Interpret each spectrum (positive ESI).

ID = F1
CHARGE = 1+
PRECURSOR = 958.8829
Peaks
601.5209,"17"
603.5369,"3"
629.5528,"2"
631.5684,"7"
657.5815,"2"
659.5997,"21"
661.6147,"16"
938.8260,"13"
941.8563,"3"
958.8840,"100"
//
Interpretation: Lipid: TG 58:3 (C61H112O6, [M+NH4]+). RT 11.2 min.
Peaks: 958.8840 = C61H116NO6+ precursor; 941.8563 = C61H113O6+; 661.6147 = C43H81O4+; 659.5997 = C43H79O4+; 657.5815 = C43H77O4+; 631.5684 = C41H75O4+; 629.5528 = C41H73O4+; 603.5369 = C39H71O4+; 601.5209 = C39H69O4+

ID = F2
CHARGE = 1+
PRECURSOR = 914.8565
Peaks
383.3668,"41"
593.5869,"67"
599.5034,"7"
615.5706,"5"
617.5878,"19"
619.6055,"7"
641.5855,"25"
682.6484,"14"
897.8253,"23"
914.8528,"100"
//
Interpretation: The ion is C59H112NO5+. RT 11.2 min.
Peaks: 914.8528 = C59H112NO5+ precursor; 897.8253 = C59H109O5+; 682.6484 = C46H84NO2+; 641.5855 = C43H77O3+; 619.6055 = C41H79O3+; 617.5878 = C41H77O3+; 615.5706 = C41H75O3+; 593.5869 = C39H77O3+; 383.3668 = C28H47+

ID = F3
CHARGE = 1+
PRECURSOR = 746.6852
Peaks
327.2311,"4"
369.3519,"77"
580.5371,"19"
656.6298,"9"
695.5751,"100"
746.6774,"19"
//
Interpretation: [M+NH4]+ of CE 24:4, C51H84O2 (rule-based lipid annotation). RT 11.2 min.
Peaks: 746.6774 = C51H88NO2+ precursor; 369.3519 = C27H45+; 327.2311 = C22H31O2+

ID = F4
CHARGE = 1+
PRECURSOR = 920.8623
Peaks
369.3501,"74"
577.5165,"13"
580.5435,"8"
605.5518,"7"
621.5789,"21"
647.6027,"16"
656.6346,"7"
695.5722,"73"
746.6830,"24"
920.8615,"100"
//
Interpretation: Level 3: TG 55:1 | C58H110O6 | [M+NH4]+. RT 11.2 min.
Peaks: 920.8615 = C58H114NO6+ precursor; 746.6830 = C48H90O5+•; 621.5789 = C40H77O4+; 605.5518 = C39H73O4+; 577.5165 = C37H69O4+; 369.3501 = C27H45+

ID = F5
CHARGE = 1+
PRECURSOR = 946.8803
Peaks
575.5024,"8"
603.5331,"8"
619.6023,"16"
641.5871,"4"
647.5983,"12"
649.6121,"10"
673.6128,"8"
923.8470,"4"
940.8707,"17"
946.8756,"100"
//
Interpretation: triacylglycerol; TG 57:2; C60H112O6; [M+NH4]+. RT 11.2 min.
Peaks: 946.8756 = C60H116NO6+ precursor; 673.6128 = C44H81O4+; 649.6121 = C42H81O4+; 647.5983 = C42H79O4+; 619.6023 = C41H79O3+; 603.5331 = C39H71O4+; 575.5024 = C37H67O4+

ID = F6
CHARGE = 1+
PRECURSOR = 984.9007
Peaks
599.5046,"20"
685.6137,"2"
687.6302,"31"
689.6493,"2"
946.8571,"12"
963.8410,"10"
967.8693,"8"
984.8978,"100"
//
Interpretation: The ion is C63H118NO6+. Class: Glycerolipids. RT 11.2 min.
Peaks: 984.8978 = C63H118NO6+ precursor; 967.8693 = C63H115O6+; 687.6302 = C45H83O4+; 685.6137 = C45H81O4+; 599.5046 = C39H67O4+

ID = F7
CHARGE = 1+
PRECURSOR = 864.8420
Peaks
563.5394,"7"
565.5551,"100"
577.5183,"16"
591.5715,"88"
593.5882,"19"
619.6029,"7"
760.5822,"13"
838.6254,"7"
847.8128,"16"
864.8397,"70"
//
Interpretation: Ion formula probably C55H110NO5+. RT 11.3 min.
Peaks: 864.8397 = C55H110NO5+ precursor; 847.8128 = C55H107O5+; 619.6029 = C41H79O3+; 593.5882 = C39H77O3+; 591.5715 = C39H75O3+; 565.5551 = C37H73O3+; 563.5394 = C37H71O3+

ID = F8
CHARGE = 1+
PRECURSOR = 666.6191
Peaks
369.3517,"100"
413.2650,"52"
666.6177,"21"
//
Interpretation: [M+NH4]+ of CE 18:2, C45H76O2 (rule-based lipid annotation). RT 11.3 min.
Peaks: 666.6177 = C45H80NO2+ precursor; 369.3517 = C27H45+

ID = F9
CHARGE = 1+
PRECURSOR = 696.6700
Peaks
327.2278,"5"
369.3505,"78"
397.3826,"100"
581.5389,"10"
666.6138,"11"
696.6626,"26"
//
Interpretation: CE 20:1, C47H82O2, [M+NH4]+; cholesteryl ester by its class-specific fragments. RT 11.3 min.
Peaks: 696.6626 = C47H86NO2+ precursor; 397.3826 = C29H49+; 369.3505 = C27H45+

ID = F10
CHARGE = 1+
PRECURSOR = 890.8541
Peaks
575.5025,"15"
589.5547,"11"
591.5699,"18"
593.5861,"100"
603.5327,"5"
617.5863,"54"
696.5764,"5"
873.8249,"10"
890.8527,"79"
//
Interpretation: Ion formula probably C57H112NO5+. RT 11.3 min.
Peaks: 890.8527 = C57H112NO5+ precursor; 873.8249 = C57H109O5+; 617.5863 = C41H77O3+; 593.5861 = C39H77O3+; 591.5699 = C39H75O3+; 589.5547 = C39H73O3+

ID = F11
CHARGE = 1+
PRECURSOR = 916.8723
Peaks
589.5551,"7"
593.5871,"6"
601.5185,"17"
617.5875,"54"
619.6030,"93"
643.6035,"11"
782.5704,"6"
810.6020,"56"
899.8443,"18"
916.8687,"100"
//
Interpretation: Ion formula probably C59H114NO5+. RT 11.4 min.
Peaks: 916.8687 = C59H114NO5+ precursor; 899.8443 = C59H111O5+; 643.6035 = C43H79O3+; 619.6030 = C41H79O3+; 617.5875 = C41H77O3+; 593.5871 = C39H77O3+; 589.5551 = C39H73O3+

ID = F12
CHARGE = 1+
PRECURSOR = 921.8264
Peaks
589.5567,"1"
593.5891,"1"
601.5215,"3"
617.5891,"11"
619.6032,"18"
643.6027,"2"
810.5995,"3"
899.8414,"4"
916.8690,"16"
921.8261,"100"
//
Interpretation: Ion formula probably C59H110NaO5+. RT 11.4 min.
Peaks: 921.8261 = C59H110NaO5+ precursor; 617.5891 = C41H77O3+; 601.5215 = C39H69O4+; 593.5891 = C39H77O3+

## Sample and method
Organism or sample type: Mus musculus
Preparation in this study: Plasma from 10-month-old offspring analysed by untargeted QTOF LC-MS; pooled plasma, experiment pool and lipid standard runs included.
Treatment: maternal Western high-fat diet, no BPA
Material: plasma
Time: 10 months
Study: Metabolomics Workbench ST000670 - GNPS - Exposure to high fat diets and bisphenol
